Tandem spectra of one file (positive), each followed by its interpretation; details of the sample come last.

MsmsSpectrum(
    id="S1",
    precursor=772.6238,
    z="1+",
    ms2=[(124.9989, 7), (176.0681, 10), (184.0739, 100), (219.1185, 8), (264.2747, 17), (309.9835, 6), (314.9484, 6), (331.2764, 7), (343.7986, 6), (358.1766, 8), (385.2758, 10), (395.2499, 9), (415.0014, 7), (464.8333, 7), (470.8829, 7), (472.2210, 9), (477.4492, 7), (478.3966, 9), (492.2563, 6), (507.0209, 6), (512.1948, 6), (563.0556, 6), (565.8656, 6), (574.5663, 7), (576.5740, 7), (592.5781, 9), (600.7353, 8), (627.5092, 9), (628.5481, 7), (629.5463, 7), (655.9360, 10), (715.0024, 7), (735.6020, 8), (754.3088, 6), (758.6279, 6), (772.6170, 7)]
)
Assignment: [M+H]+ of PC O-36:2, C44H86NO7P (rule-based lipid annotation). Sum composition; the individual chains are not resolved. Eluted at 427 s.
Peaks:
- 124.9989 C2H6O4P+
- 184.0739 C5H15NO4P+
- 219.1185 C17H15+
- 358.1766 C17H29NO5P+
- 385.2758 C25H37O3+
- 576.5740 C38H74NO2+
- 627.5092 C37H72O5P+
- 772.6170 C44H87NO7P+ (precursor)

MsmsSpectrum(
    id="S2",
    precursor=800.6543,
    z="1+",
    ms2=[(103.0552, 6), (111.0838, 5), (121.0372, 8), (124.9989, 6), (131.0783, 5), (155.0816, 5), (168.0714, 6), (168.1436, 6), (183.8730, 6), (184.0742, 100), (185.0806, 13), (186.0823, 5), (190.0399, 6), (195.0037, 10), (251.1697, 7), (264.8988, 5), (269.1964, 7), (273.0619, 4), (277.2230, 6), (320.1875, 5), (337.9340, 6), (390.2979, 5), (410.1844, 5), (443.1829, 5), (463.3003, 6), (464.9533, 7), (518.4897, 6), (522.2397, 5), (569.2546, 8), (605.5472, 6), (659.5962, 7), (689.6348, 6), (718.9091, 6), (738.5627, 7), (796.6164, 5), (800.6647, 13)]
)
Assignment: [M+H]+ of PC O-38:2, C46H90NO7P (rule-based lipid annotation). Sum composition; the individual chains are not resolved. Eluted at 485 s.
Peaks:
- 103.0552 C8H7+
- 124.9989 C2H6O4P+
- 185.0806 C9H13O4+
- 195.0037 C5H8O6P+
- 320.1875 C18H26NO4+
- 518.4897 C34H64NO2+
- 659.5962 C43H79O4+

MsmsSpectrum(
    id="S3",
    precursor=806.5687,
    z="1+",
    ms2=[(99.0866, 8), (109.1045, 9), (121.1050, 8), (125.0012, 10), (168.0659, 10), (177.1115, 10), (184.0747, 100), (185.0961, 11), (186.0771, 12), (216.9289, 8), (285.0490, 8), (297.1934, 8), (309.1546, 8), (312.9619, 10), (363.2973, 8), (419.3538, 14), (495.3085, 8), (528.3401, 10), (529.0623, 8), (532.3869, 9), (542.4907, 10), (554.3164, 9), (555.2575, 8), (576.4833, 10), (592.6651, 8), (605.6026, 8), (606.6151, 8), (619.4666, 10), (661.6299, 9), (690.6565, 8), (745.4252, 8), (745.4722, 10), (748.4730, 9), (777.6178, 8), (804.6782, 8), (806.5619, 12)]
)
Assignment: Lipid: PC 38:6 (C46H80NO8P, [M+H]+). Only the total of carbons and double bonds is known. Eluted at 487 s.
Peaks:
- 125.0012 C2H6O4P+
- 168.0659 C8H10NO3+
- 185.0961 C13H13O+
- 419.3538 C27H47O3+
- 495.3085 C24H48O8P+
- 605.6026 C44H77+
- 619.4666 C34H68O7P+
- 806.5619 C46H81NO8P+ (precursor)

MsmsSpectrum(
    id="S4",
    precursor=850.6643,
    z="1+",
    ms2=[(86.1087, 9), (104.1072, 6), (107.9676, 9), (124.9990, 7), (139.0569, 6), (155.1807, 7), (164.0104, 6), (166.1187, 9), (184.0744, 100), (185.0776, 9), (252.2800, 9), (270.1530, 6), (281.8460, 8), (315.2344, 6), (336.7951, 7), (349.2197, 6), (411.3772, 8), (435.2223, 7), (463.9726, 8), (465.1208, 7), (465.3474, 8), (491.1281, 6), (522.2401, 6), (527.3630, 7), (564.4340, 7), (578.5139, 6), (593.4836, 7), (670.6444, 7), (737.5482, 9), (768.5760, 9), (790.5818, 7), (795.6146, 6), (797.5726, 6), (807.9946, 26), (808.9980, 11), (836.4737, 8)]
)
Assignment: [M+H]+ of PC O-42:5, C50H92NO7P (rule-based lipid annotation). Eluted at 508 s.
Peaks:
- 104.1072 C5H14NO+
- 124.9990 C2H6O4P+
- 155.1807 C11H23+
- 164.0104 C4H7NO4P+
- 315.2344 C21H31O2+
- 465.3474 C28H50O3P+
- 578.5139 C36H68NO4+
- 737.5482 C43H78O7P+

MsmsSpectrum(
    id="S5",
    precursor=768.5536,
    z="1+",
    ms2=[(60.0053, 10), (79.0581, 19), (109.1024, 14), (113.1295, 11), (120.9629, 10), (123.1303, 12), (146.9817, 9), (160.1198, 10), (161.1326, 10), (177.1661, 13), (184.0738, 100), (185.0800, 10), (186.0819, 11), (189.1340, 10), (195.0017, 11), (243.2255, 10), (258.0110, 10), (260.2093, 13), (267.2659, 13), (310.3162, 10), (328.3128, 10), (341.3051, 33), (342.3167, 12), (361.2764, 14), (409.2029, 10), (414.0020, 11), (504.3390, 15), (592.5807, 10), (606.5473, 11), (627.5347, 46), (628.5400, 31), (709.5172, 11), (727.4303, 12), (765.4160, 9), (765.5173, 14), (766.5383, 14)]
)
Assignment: The ion is C43H79NO8P+. Confidence 0.93. Eluted at 523 s.
Peaks:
- 109.1024 C8H13+
- 161.1326 C12H17+
- 184.0738 C5H15NO4P+
- 341.3051 C21H41O3+
- 342.3167 C24H40N+
- 409.2029 C25H29O5+
- 592.5807 C42H74N+
- 606.5473 C38H72NO4+
- 627.5347 C41H71O4+
- 628.5400 C37H75NO4P+
- 709.5172 C41H74O7P+ loss of C2H5NO

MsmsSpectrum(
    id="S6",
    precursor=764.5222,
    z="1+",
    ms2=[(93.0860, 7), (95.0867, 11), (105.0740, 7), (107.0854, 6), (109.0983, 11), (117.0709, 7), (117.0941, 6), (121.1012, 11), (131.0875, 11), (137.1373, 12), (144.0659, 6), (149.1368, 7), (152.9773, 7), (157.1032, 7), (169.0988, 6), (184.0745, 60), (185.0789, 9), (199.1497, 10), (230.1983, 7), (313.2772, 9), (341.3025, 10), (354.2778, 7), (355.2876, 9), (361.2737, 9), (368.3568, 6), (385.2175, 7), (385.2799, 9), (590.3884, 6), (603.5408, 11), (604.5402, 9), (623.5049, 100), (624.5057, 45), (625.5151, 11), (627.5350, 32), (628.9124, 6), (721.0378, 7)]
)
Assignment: The ion is C43H75NO8P+. Confidence 0.98. Eluted at 559 s.
Peaks:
- 95.0867 C7H11+
- 107.0854 C8H11+
- 117.0709 C9H9+
- 121.1012 C9H13+
- 144.0659 C6H10NO3+
- 169.0988 C6H18O3P+
- 199.1497 C15H19+
- 341.3025 C21H41O3+
- 361.2737 C23H37O3+
- 385.2175 C27H29O2+
- 623.5049 C41H67O4+
- 627.5350 C41H71O4+

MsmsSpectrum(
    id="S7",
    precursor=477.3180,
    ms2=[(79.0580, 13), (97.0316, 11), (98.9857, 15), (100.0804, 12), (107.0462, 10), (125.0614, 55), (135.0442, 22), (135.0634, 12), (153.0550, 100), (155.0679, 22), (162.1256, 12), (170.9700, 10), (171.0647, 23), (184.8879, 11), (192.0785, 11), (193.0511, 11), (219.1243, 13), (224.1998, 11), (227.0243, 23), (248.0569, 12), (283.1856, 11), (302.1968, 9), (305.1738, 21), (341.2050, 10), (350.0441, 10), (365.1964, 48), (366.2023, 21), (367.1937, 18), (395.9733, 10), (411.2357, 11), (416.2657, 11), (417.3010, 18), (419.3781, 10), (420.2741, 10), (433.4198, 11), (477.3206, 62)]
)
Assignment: No confident match or formula. Eluted at 583 s.

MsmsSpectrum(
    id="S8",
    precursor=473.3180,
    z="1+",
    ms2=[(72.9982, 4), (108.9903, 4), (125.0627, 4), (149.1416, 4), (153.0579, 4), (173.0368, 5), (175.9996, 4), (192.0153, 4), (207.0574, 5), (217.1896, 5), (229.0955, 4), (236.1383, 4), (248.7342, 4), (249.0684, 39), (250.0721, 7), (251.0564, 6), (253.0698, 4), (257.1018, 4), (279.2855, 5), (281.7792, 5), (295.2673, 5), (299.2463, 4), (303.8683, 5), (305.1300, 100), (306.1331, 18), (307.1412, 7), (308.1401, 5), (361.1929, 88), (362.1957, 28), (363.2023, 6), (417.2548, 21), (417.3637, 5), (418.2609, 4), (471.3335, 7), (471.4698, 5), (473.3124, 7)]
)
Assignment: C29H46O3P+; most likely C29H45O3P as [M+H]+. No structure assigned. Likely class: Benzene and substituted derivatives. Confidence 0.90. Eluted at 587 s.
Candidates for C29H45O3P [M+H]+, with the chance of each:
- CC(C)(C)c1ccc(OP(C)(=O)Oc2ccc(C(C)(C)C)cc2C(C)(C)C)c(C(C)(C)C)c1, p=25%
- bis(2,4-ditert-butylphenyl) methyl phosphite, COP(Oc1ccc(C(C)(C)C)cc1C(C)(C)C)Oc1ccc(C(C)(C)C)cc1C(C)(C)C, p=14%
- Cc1cc(C(C)(C)C)c(OP(O)Oc2ccc(C(C)(C)C)cc2C(C)(C)C)c(C(C)(C)C)c1, p=11%
- not listed, p=50%
Peaks:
- 173.0368 C7H10O3P+
- 305.1300 C17H22O3P+
- 361.1929 C21H30O3P+
- 417.2548 C25H38O3P+ loss of C4H8
- 473.3124 C29H46O3P+ (precursor)

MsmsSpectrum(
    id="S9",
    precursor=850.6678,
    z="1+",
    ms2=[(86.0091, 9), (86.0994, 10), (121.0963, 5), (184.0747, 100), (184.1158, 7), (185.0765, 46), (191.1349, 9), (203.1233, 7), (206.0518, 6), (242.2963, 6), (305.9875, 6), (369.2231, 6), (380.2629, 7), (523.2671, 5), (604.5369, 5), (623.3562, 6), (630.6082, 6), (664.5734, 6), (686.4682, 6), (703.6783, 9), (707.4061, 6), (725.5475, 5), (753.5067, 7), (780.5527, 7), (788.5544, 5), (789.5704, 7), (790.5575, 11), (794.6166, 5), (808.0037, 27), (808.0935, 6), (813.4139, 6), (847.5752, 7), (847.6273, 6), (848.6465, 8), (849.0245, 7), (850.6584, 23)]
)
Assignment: Lipid: PC O-42:5 (C50H92NO7P, [M+H]+). Only the total of carbons and double bonds is known. Eluted at 602 s.
Peaks:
- 369.2231 C27H29O+
- 725.5475 C42H78O7P+

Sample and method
Source given for the study: Homo sapiens
Mass spectrometer: maXis
Preparation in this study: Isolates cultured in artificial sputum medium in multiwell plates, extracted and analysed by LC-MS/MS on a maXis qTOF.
Medium: artificial sputum medium
Material: culture
Study: CF Strains ASM Media
Keywords: Cystic Fibrosis, isolates, pathogen
